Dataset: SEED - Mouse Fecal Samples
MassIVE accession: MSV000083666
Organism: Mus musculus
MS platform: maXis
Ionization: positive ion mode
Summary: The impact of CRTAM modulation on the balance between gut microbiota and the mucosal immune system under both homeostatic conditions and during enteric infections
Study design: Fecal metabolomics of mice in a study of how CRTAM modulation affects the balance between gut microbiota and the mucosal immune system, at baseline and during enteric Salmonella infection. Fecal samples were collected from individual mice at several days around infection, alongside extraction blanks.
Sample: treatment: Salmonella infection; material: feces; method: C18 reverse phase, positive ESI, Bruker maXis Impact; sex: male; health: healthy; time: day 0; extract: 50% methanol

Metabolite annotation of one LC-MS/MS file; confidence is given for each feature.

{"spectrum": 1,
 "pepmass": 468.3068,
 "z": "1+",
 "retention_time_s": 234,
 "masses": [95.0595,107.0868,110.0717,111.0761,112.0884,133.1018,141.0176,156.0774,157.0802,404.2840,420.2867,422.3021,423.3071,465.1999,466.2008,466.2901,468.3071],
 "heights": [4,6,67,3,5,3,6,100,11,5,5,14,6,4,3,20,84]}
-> Likely formula C24H41N3O6 ([M+H]+, ion C24H42N3O6+). Likely class: Carboxylic acids and derivatives.
Fragment ions: 468.3071 precursor; 422.3021 C23H40N3O4+ (CH2O2 lost); 420.2867 C23H38N3O4+ (CH4O2 lost); 156.0774 C6H10N3O2+; 112.0884 C5H10N3+; 110.0717 C5H8N3+; 107.0868 C8H11+

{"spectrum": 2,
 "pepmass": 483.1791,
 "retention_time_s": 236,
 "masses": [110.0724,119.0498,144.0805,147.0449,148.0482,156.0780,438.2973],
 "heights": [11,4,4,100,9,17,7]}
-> No annotation.

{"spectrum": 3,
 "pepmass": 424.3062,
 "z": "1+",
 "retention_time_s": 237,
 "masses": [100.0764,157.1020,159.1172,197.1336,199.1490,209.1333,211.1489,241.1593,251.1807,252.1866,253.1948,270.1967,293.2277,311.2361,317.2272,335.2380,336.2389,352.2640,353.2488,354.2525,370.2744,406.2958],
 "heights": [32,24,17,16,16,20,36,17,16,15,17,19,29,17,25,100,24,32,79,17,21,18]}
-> Ion formula C24H42NO5+; adduct and structure open. Likely class: Steroids and steroid derivatives.
Fragment ions: 406.2958 C24H40NO4+ (H2O lost); 370.2744 C24H36NO2+ (3 H2O lost); 353.2488 C24H33O2+ (H9NO3 lost); 352.2640 C24H34NO+ (H8O4 lost); 335.2380 C24H31O+ (H11NO4 lost); 293.2277 C22H29+; 211.1489 C16H19+; 209.1333 C16H17+; 199.1490 C15H19+; 197.1336 C15H17+; 159.1172 C12H15+; 157.1020 C12H13+; 100.0764 C5H10NO+
Chance of each structure: 7-Ketodeoxycholic acid, CC(CCC(=O)O)C1CCC2C3C(=O)CC4CC(O)CCC4(C)C3CC(O)C12C as [M+NH4]+: 0.07; CC(CCC(N)=O)C1CCC2C3C(O)C(O)C4CC(O)CCC4(C)C3CC(O)C12C as [M+H]+ (in silico): 0.06; CC(CCC(=O)O)C1CCC2C3C(CC(O)C12C)C1(C)CCC(O)CC1CC3(N)O as [M+H]+: 0.04; other: 0.83

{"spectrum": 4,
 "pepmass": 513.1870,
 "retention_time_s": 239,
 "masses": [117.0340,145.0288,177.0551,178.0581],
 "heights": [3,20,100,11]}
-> Unassigned.

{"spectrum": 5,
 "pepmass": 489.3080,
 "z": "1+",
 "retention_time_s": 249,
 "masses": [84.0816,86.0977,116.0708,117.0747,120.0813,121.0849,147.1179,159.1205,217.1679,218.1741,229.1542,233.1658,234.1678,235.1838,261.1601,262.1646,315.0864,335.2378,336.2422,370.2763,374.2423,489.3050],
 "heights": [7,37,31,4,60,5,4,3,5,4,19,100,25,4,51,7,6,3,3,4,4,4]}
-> Likely formula C26H40N4O5 ([M+H]+, ion C26H41N4O5+). Likely class: Polypeptides.
Fragment ions: 489.3050 precursor; 261.1601 C15H21N2O2+; 233.1658 C14H21N2O+; 120.0813 C8H10N+; 116.0708 C5H10NO2+; 86.0977 C5H12N+; 84.0816 C5H10N+

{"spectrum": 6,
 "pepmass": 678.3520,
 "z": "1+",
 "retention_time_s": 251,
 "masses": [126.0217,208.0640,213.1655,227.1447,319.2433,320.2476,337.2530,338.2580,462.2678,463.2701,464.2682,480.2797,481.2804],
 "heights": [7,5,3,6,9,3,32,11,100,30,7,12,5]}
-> Likely formula C32H55NO12S ([M+H]+, ion C32H56NO12S+). Likely class: Steroids and steroid derivatives.
Fragment ions: 480.2797 C26H42NO5S+; 337.2530 C24H33O+; 319.2433 C24H31+; 227.1447 C16H19O+; 208.0640 C7H14NO4S+; 126.0217 C2H8NO3S+
Chance of each structure for C32H55NO12S [M+H]+: CC(CCC(=O)NCCS(=O)(=O)O)C1CCC2C3C(O)CC4CC(OC5OC(CO)C(O)C(O)C5O)CCC4(C)C3CC(O)C12C: 0.43; other: 0.57

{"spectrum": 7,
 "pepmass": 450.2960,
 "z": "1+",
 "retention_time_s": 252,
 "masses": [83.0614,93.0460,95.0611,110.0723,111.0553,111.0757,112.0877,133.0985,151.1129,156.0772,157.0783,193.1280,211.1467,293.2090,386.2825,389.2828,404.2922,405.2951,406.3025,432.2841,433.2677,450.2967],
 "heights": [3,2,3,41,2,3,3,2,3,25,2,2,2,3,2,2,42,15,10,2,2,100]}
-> Likely formula C24H39N3O5 ([M+H]+, ion C24H40N3O5+). Likely class: Carboxylic acids and derivatives.
Fragment ions: 450.2967 precursor; 404.2922 C23H38N3O3+ (CH2O2 lost); 389.2828 C23H37N2O3+ (CH3NO2 lost); 386.2825 C23H36N3O2+ (CH2O2 + H2O lost); 293.2090 C13H29N2O5+; 156.0772 C6H10N3O2+; 151.1129 C10H15O+; 112.0877 C5H10N3+; 111.0553 C5H7N2O+; 110.0723 C5H8N3+; 95.0611 C5H7N2+; 93.0460 C5H5N2+; 83.0614 C4H7N2+

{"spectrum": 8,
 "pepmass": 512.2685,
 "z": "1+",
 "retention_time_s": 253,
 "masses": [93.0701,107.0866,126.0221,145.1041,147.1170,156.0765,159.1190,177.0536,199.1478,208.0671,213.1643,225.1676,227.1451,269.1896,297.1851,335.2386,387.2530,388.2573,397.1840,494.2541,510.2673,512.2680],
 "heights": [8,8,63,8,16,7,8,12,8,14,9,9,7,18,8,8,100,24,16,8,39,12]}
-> Ion formula C26H42NO7S+; adduct and structure open. Likely class: Steroids and steroid derivatives.
Fragment ions: 512.2680 precursor; 397.1840 C24H29O3S+; 387.2530 C24H35O4+; 335.2386 C24H31O+; 297.1851 C20H25O2+; 227.1451 C16H19O+; 225.1676 C14H25S+; 213.1643 C16H21+; 147.1170 C11H15+; 126.0221 C2H8NO3S+; 107.0866 C8H11+; 93.0701 C7H9+

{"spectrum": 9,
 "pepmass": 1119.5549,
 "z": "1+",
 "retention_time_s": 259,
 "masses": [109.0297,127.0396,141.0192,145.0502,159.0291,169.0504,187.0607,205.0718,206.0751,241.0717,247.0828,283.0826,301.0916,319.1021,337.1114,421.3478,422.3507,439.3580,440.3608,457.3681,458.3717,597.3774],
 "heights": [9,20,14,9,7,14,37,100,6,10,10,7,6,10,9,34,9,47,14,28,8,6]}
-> Likely formula C54H86O24 ([M+H]+, ion C54H87O24+).
Fragment ions: 457.3681 C30H49O3+; 439.3580 C30H47O2+; 421.3478 C30H45O+; 283.0826 C13H15O7+; 247.0828 C10H15O7+; 241.0717 C11H13O6+; 205.0718 C8H13O6+; 187.0607 C8H11O5+; 169.0504 C8H9O4+; 159.0291 C6H7O5+; 145.0502 C6H9O4+; 141.0192 C6H5O4+; 127.0396 C6H7O3+; 109.0297 C6H5O2+

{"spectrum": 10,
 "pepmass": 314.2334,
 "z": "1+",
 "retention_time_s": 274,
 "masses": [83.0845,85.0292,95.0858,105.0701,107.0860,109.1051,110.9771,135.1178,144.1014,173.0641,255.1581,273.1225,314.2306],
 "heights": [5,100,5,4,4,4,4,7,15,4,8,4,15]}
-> Ion formula C17H32NO4+; adduct and structure open. Likely class: Fatty Acyls.
Fragment ions: 314.2306 precursor; 135.1178 C10H15+; 107.0860 C8H11+; 95.0858 C7H11+; 85.0292 C4H5O2+

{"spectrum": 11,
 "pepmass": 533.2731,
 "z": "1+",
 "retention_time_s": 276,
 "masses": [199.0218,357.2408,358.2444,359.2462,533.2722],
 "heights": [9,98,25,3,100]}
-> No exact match. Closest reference: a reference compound, CC(CCC(=O)O)C1CCC2C3CCC4CC(OC5OC(C(=O)O)C(O)C(O)C5O)CCC4(C)C3CC(O)C12C ([M+Na]+ 591.3140), shifted by -58.0419 (-C3H6O). 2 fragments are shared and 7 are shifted. So [M+Na]+ of C27H42O9.
Fragment ions: 533.2722 precursor; 357.2408 C21H34NaO3+; 199.0218 C6H8NaO6+

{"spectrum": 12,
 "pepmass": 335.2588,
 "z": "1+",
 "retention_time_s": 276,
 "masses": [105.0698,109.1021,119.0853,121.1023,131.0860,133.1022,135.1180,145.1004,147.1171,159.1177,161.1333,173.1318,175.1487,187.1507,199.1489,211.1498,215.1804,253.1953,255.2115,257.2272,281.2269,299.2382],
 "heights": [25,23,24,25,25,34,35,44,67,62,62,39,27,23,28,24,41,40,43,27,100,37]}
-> Likely formula C21H34O3 ([M+H]+, ion C21H35O3+). Likely class: Steroids and steroid derivatives.
Fragment ions: 299.2382 C21H31O+ (2 H2O lost); 281.2269 C21H29+ (3 H2O lost); 257.2272 C19H29+ (C2H6O3 lost); 255.2115 C19H27+ (C2H8O3 lost); 253.1953 C19H25+ (C2H10O3 lost); 215.1804 C16H23+; 175.1487 C13H19+; 161.1333 C12H17+; 159.1177 C12H15+; 147.1171 C11H15+; 135.1180 C10H15+; 133.1022 C10H13+; 131.0860 C10H11+; 121.1023 C9H13+; 119.0853 C9H11+; 109.1021 C8H13+; 105.0698 C8H9+
Chance of each structure for C21H34O3 [M+H]+: CC(=O)C1CCC2C3CC(O)C4CC(O)CCC4(C)C3CCC12C: 0.17; 5alpha-pregnan-3alpha,11beta-diol-20-one, CC(=O)C1CCC2C3CCC4CC(O)CCC4(C)C3C(O)CC12C: 0.15; CC(=O)C1(O)CCC2C3CCC4CC(O)CCC4(C)C3CCC21C: 0.12; 3alpha,12alpha-Dihydroxy-5beta-pregnan-20-one, CC(=O)C1CCC2C3CCC4CC(O)CCC4(C)C3CC(O)C12C: 0.09; CC(=O)C1CC(O)C2C3CCC4CCCCC4(C)C3CC(O)C12C: 0.04; other: 0.43

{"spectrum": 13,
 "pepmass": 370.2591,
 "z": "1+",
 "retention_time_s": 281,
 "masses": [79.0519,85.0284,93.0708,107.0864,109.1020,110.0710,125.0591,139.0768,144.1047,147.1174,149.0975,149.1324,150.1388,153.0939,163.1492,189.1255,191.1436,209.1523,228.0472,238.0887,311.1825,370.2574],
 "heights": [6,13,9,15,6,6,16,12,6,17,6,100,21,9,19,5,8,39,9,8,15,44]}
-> Ion formula C20H36NO5+; adduct and structure open.
Fragment ions: 370.2574 precursor; 191.1436 C13H19O+; 163.1492 C12H19+; 149.1324 C11H17+; 149.0975 C10H13O+; 147.1174 C11H15+; 139.0768 C8H11O2+; 109.1020 C8H13+; 107.0864 C8H11+; 93.0708 C7H9+; 85.0284 C4H5O2+

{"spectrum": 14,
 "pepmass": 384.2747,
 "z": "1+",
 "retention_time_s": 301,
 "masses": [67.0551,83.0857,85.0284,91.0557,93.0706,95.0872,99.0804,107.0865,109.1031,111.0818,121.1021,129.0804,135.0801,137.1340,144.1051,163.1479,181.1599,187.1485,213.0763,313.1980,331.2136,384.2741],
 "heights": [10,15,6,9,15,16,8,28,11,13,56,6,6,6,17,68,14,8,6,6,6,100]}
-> Ion formula C21H38NO5+; adduct and structure open.
Fragment ions: 384.2741 precursor; 213.0763 C10H13O5+; 187.1485 C14H19+; 181.1599 C12H21O+; 163.1479 C12H19+; 137.1340 C10H17+; 135.0801 C9H11O+; 121.1021 C9H13+; 111.0818 C7H11O+; 107.0865 C8H11+; 99.0804 C6H11O+; 93.0706 C7H9+; 85.0284 C4H5O2+; 83.0857 C6H11+; 67.0551 C5H7+

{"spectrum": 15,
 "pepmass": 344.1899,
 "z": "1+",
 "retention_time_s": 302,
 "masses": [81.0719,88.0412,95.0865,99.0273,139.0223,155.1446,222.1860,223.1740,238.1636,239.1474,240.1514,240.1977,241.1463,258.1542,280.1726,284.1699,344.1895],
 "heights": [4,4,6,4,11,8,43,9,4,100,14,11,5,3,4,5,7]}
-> Tentative composition C17H30NO4S+.
Fragment ions: 344.1895 precursor; 284.1699 C15H26NO2S+ (C2H4O2 lost); 240.1977 C14H26NO2+; 239.1474 C14H23OS+; 222.1860 C14H24NO+; 155.1446 C10H19O+; 139.0223 C7H7OS+; 95.0865 C7H11+

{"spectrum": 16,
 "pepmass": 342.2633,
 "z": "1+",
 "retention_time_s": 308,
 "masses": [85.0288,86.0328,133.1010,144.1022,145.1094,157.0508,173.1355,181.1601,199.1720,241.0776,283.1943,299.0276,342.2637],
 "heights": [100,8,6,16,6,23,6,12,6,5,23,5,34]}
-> Ion formula C19H36NO4+; adduct and structure open. Likely class: Fatty Acyls.
Fragment ions: 342.2637 precursor; 181.1601 C12H21O+; 157.0508 C7H9O4+; 144.1022 C7H14NO2+; 133.1010 C10H13+; 85.0288 C4H5O2+

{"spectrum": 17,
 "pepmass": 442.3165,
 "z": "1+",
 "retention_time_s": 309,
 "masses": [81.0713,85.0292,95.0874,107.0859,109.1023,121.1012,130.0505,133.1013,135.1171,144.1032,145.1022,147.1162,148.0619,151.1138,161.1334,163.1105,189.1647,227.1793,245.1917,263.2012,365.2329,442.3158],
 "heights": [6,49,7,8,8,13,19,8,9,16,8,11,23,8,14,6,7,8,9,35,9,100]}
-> CAR 17:2;O2, C24H43NO6, [M+H]+; acylcarnitine by its class-specific fragments. The places of the oxygens and of any double bond are not determined.
Fragment ions: 442.3158 precursor; 365.2329 C21H33O5+ (C3H11NO lost); 263.2012 C17H27O2+; 227.1793 C17H23+; 189.1647 C14H21+; 161.1334 C12H17+; 148.0619 C5H10NO4+; 145.1022 C11H13+; 144.1032 C7H14NO2+; 135.1171 C10H15+; 133.1013 C10H13+; 130.0505 C5H8NO3+; 121.1012 C9H13+; 109.1023 C8H13+; 107.0859 C8H11+; 85.0292 C4H5O2+

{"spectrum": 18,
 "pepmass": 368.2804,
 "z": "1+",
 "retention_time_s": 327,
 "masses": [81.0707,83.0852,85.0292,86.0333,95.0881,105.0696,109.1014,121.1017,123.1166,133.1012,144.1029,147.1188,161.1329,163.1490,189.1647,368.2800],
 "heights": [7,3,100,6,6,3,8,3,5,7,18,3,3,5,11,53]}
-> Ion formula C21H38NO4+; adduct and structure open. Likely class: Fatty Acyls.
Fragment ions: 368.2800 precursor; 189.1647 C14H21+; 163.1490 C12H19+; 144.1029 C7H14NO2+; 133.1012 C10H13+; 123.1166 C9H15+; 109.1014 C8H13+; 85.0292 C4H5O2+; 81.0707 C6H9+

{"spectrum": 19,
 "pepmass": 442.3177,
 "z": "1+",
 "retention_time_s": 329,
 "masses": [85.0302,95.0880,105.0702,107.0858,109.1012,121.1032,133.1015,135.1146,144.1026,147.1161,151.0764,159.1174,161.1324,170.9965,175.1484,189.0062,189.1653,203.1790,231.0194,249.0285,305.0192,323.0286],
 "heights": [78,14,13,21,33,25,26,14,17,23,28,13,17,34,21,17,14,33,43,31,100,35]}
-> Fragments are those of a acylcarnitine. Mass fits CAR 17:2;O2, C24H43NO6, as [M+H]+.
Fragment ions: 189.1653 C14H21+; 175.1484 C13H19+; 161.1324 C12H17+; 159.1174 C12H15+; 151.0764 C9H11O2+; 144.1026 C7H14NO2+; 133.1015 C10H13+; 109.1012 C8H13+; 107.0858 C8H11+; 105.0702 C8H9+

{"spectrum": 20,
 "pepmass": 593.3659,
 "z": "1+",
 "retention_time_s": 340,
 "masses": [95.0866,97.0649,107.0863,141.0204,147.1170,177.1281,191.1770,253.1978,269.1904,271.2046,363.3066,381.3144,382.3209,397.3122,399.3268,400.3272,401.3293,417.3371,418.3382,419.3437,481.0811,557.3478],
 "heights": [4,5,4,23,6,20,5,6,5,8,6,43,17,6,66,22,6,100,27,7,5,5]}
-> Likely formula C33H52O9 ([M+H]+, ion C33H53O9+). Likely class: Steroids and steroid derivatives.
Fragment ions: 557.3478 C33H49O7+ (2 H2O lost); 417.3371 C27H45O3+; 399.3268 C27H43O2+; 397.3122 C27H41O2+; 363.3066 C27H39+; 269.1904 C19H25O+; 177.1281 C12H17O+; 147.1170 C11H15+; 107.0863 C8H11+; 97.0649 C6H9O+; 95.0866 C7H11+
